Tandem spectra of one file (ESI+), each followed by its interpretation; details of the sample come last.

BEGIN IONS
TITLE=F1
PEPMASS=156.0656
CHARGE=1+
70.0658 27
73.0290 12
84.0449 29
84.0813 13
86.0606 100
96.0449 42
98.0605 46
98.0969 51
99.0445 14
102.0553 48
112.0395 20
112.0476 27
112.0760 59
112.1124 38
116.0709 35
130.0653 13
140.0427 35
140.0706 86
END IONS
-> The ion is C7H10NO3+. Confidence 1.00. Retention 234 s.
Peak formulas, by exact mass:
- m/z 70.0658 C4H8N+ loss of C3H2O3
- m/z 73.0290 C3H5O2+ loss of C4H5NO
- m/z 84.0449 C4H6NO+ loss of C3H4O2
- m/z 84.0813 C5H10N+ loss of C2O3
- m/z 86.0606 C4H8NO+ loss of C3H2O2
- m/z 96.0449 C5H6NO+ loss of C2H4O2
- m/z 98.0605 C5H8NO+ loss of C2H2O2
- m/z 99.0445 C5H7O2+ loss of C2H3NO
- m/z 102.0553 C4H8NO2+ loss of C3H2O
- m/z 112.0395 C5H6NO2+ loss of C2H4O
- m/z 112.0760 C6H10NO+ loss of CO2

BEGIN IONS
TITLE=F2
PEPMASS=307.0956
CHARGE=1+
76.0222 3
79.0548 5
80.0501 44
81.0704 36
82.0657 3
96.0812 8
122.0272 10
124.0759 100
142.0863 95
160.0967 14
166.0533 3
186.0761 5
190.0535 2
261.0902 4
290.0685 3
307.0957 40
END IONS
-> C11H19N2O6S+; most likely C11H18N2O6S as [M+H]+. No structure assigned. Confidence 0.87. Retention 237 s.
Peak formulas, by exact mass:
- m/z 79.0548 C6H7+
- m/z 80.0501 C5H6N+
- m/z 81.0704 C6H9+
- m/z 96.0812 C6H10N+
- m/z 122.0272 C3H8NO2S+ loss of C8H11NO4
- m/z 124.0759 C7H10NO+ loss of C4H9NO5S
- m/z 142.0863 C7H12NO2+ loss of C4H7NO4S
- m/z 160.0967 C7H14NO3+ loss of C4H5NO3S
- m/z 186.0761 C8H12NO4+ loss of C3H7NO2S
- m/z 261.0902 C10H17N2O4S+ loss of CH2O2
- m/z 307.0957 C11H19N2O6S+ (precursor)

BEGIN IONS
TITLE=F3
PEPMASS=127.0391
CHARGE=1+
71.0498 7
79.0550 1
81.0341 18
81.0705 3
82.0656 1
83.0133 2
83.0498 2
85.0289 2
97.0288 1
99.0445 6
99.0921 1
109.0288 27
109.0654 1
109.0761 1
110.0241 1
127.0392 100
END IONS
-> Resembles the [M+H-H2O]+ spectrum of 3,4-dihydroxyphenylglycol (OCC(O)c1ccc(O)c(O)c1, m/z 153.0546); the precursor differs by -C2H2. Ion formula C6H7O3+. The scaffold is a hypothesis. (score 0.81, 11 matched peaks). Retention 246 s.
Peak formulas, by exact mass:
- m/z 71.0498 C4H7O+ loss of C2O2
- m/z 81.0341 C5H5O+ loss of CH2O2
- m/z 83.0133 C4H3O2+ loss of C2H4O
- m/z 83.0498 C5H7O+ loss of CO2
- m/z 85.0289 C4H5O2+ loss of C2H2O
- m/z 97.0288 C5H5O2+ loss of CH2O
- m/z 99.0445 C5H7O2+ loss of CO
- m/z 109.0288 C6H5O2+ loss of H2O
- m/z 127.0392 C6H7O3+ (precursor)

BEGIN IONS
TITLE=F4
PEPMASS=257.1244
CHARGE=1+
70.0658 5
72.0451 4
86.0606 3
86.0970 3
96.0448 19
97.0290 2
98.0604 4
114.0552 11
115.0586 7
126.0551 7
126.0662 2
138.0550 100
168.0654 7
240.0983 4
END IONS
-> The ion is C10H17N4O4+. Confidence 0.99. Retention 248 s.
Peak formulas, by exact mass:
- m/z 70.0658 C4H8N+ loss of C6H9N3O4
- m/z 96.0448 C5H6NO+ loss of C5H11N3O3
- m/z 98.0604 C5H8NO+ loss of C5H9N3O3
- m/z 114.0552 C5H8NO2+ loss of C5H9N3O2
- m/z 126.0551 C6H8NO2+ loss of C4H9N3O2
- m/z 138.0550 C7H8NO2+ loss of C3H9N3O2
- m/z 168.0654 C8H10NO3+ loss of C2H7N3O

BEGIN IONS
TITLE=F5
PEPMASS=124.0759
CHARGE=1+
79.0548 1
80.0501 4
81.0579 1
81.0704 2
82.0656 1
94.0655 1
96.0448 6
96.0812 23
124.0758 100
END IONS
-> The ion is C7H10NO+. Confidence 1.00. Retention 250 s.
Peak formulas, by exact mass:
- m/z 79.0548 C6H7+ loss of CH3NO
- m/z 80.0501 C5H6N+ loss of C2H4O
- m/z 81.0704 C6H9+ loss of HNCO
- m/z 96.0448 C5H6NO+ loss of C2H4
- m/z 96.0812 C6H10N+ loss of CO
- m/z 124.0758 C7H10NO+ (precursor)

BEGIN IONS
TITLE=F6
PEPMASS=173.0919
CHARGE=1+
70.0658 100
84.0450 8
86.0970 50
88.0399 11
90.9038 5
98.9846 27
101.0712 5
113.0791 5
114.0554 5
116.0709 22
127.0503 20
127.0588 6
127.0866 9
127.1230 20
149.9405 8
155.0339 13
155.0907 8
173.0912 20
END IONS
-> The ion is C7H13N2O3+. May be an in-source fragment. Confidence 1.00. Retention 252 s.
Peak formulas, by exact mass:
- m/z 70.0658 C4H8N+ loss of C3H5NO3
- m/z 84.0450 C4H6NO+ loss of C3H7NO2
- m/z 86.0970 C5H12N+ loss of C2HNO3
- m/z 88.0399 C3H6NO2+ loss of C4H7NO
- m/z 101.0712 C4H9N2O+ loss of C3H4O2
- m/z 114.0554 C5H8NO2+ loss of C2H5NO
- m/z 116.0709 C5H10NO2+ loss of C2H3NO
- m/z 127.0503 C5H7N2O2+ loss of C2H6O
- m/z 127.0866 C6H11N2O+ loss of CH2O2
- m/z 173.0912 C7H13N2O3+ (precursor)

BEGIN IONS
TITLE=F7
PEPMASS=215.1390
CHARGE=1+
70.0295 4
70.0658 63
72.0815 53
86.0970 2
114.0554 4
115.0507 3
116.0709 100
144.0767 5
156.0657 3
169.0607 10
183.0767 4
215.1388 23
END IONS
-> Valylproline, C10H18N2O3, [M+H]+, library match (level 2). SMILES CC(C)C(N)C(=O)N1CCCC1C(=O)O. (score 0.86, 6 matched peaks). Retention 253 s.
Peak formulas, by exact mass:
- m/z 70.0658 C4H8N+ pyrrolinium (proline/pyrrolidine immonium)
- m/z 72.0815 C4H10N+ valine immonium
- m/z 86.0970 C5H12N+ loss of C5H7NO3
- m/z 116.0709 C5H10NO2+ loss of C5H9NO
- m/z 215.1388 C10H19N2O3+ (precursor)

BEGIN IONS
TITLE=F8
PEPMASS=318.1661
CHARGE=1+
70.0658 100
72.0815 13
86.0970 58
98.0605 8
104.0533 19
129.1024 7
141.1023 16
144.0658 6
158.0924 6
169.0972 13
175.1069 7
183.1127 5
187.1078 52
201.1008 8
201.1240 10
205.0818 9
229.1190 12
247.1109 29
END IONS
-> C13H24N3O6+; most likely C13H23N3O6 as [M+H]+. No structure assigned. Confidence 0.97. Retention 253 s.
Peak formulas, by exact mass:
- m/z 70.0658 C4H8N+
- m/z 72.0815 C4H10N+
- m/z 86.0970 C5H12N+
- m/z 98.0605 C5H8NO+
- m/z 129.1024 C6H13N2O+ loss of C7H11NO5
- m/z 141.1023 C7H13N2O+ loss of C6H11NO5
- m/z 144.0658 C6H10NO3+ loss of C7H14N2O3
- m/z 158.0924 C6H12N3O2+ loss of C7H12O4
- m/z 169.0972 C8H13N2O2+ loss of C5H11NO4
- m/z 183.1127 C9H15N2O2+ loss of C4H9NO4
- m/z 187.1078 C8H15N2O3+ loss of C5H9NO3
- m/z 201.1240 C9H17N2O3+ loss of C4H7NO3
- m/z 205.0818 C7H13N2O5+ loss of C6H11NO
- m/z 229.1190 C10H17N2O4+ loss of C3H7NO2

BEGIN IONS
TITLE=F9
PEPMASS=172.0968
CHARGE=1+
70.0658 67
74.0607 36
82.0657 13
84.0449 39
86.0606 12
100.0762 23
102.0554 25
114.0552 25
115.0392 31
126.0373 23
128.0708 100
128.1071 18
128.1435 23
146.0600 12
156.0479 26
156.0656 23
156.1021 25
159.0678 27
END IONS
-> The ion is C8H14NO3+. Confidence 0.97. Retention 257 s.
Peak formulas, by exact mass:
- m/z 70.0658 C4H8N+ loss of C4H6O3
- m/z 74.0607 C3H8NO+ loss of C5H6O2
- m/z 82.0657 C5H8N+ loss of C3H6O3
- m/z 84.0449 C4H6NO+ loss of C4H8O2
- m/z 86.0606 C4H8NO+ loss of C4H6O2
- m/z 100.0762 C5H10NO+ loss of C3H4O2
- m/z 102.0554 C4H8NO2+ loss of C4H6O
- m/z 114.0552 C5H8NO2+ loss of C3H6O
- m/z 115.0392 C5H7O3+ loss of C3H7N
- m/z 128.0708 C6H10NO2+ loss of C2H4O
- m/z 128.1071 C7H14NO+ loss of CO2
- m/z 156.0656 C7H10NO3+ loss of CH4

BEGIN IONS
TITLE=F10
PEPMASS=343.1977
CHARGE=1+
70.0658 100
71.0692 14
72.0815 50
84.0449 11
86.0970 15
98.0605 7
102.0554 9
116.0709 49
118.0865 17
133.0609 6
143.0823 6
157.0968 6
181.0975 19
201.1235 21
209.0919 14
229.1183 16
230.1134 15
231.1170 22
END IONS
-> C15H27N4O5+; most likely C15H26N4O5 as [M+H]+. No structure assigned. Confidence 0.97. Retention 258 s.
Peak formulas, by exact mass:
- m/z 70.0658 C4H8N+
- m/z 72.0815 C4H10N+
- m/z 84.0449 C4H6NO+
- m/z 86.0970 C5H12N+
- m/z 98.0605 C5H8NO+
- m/z 102.0554 C4H8NO2+
- m/z 116.0709 C5H10NO2+
- m/z 118.0865 C5H12NO2+
- m/z 133.0609 C4H9N2O3+
- m/z 143.0823 C6H11N2O2+
- m/z 157.0968 C7H13N2O2+ loss of C8H14N2O3
- m/z 181.0975 C9H13N2O2+ loss of C6H14N2O3
- m/z 201.1235 C9H17N2O3+ loss of C6H10N2O2
- m/z 209.0919 C10H13N2O3+ loss of C5H14N2O2
- m/z 229.1183 C10H17N2O4+ loss of C5H10N2O
- m/z 230.1134 C9H16N3O4+ loss of C6H11NO

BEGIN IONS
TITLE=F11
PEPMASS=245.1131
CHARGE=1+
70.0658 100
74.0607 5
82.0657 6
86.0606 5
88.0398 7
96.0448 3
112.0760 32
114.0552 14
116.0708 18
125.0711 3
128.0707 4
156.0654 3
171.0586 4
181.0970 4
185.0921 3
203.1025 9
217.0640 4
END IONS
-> C10H17N2O5+; most likely C10H16N2O5 as [M+H]+. No structure assigned. Confidence 0.98. Retention 259 s.
Peak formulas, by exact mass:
- m/z 70.0658 C4H8N+ loss of C6H9NO5
- m/z 74.0607 C3H8NO+ loss of C7H9NO4
- m/z 82.0657 C5H8N+ loss of C5H9NO5
- m/z 86.0606 C4H8NO+ loss of C6H9NO4
- m/z 88.0398 C3H6NO2+ loss of C7H11NO3
- m/z 112.0760 C6H10NO+ loss of C4H7NO4
- m/z 114.0552 C5H8NO2+ loss of C5H9NO3
- m/z 116.0708 C5H10NO2+ loss of C5H7NO3
- m/z 203.1025 C8H15N2O4+ loss of C2H2O
Candidates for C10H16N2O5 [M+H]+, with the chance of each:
- CC(=O)N1CCCC1C(=O)NC(CO)C(=O)O (in silico): 9%
- Prolylglutamic acid, O=C(O)CCC(NC(=O)C1CCCN1)C(=O)O: 3%
- not listed: 88%

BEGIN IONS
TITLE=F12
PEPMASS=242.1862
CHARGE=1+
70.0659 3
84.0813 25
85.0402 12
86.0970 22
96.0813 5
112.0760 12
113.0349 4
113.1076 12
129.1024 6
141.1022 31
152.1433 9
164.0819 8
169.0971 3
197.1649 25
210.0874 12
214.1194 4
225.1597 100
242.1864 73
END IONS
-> C12H24N3O2+; most likely C12H23N3O2 as [M+H]+. No structure assigned. Confidence 0.73. Retention 265 s.
Peak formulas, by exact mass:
- m/z 84.0813 C5H10N+ loss of C7H14N2O2
- m/z 85.0402 C3H5N2O+ loss of C9H19NO
- m/z 86.0970 C5H12N+ loss of C7H12N2O2
- m/z 96.0813 C6H10N+ loss of C6H14N2O2
- m/z 112.0760 C6H10NO+ loss of C6H14N2O
- m/z 113.1076 C6H13N2+ loss of C6H11NO2
- m/z 129.1024 C6H13N2O+ loss of C6H11NO
- m/z 141.1022 C7H13N2O+ loss of C5H11NO
- m/z 152.1433 C10H18N+ loss of C2H6N2O2
- m/z 197.1649 C11H21N2O+ loss of CH3NO
- m/z 225.1597 C12H21N2O2+ loss of NH3
- m/z 242.1864 C12H24N3O2+ (precursor)
Candidates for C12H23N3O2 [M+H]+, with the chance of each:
- 3-(4-aminobutyl)-6-(2-methylpropyl)piperazine-2,5-dione, CC(C)CC1NC(=O)C(CCCCN)NC1=O: 40%
- 3-(4-aminobutyl)-6-[(2S)-butan-2-yl]piperazine-2,5-dione, CCC(C)C1NC(=O)C(CCCCN)NC1=O (in silico): 10%
- not listed: 50%

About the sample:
Organism or sample type: Streptomyces clavuligerus
Strain: ATCC 27064
Dataset: Streptomyces clavuligerus Lab
MassIVE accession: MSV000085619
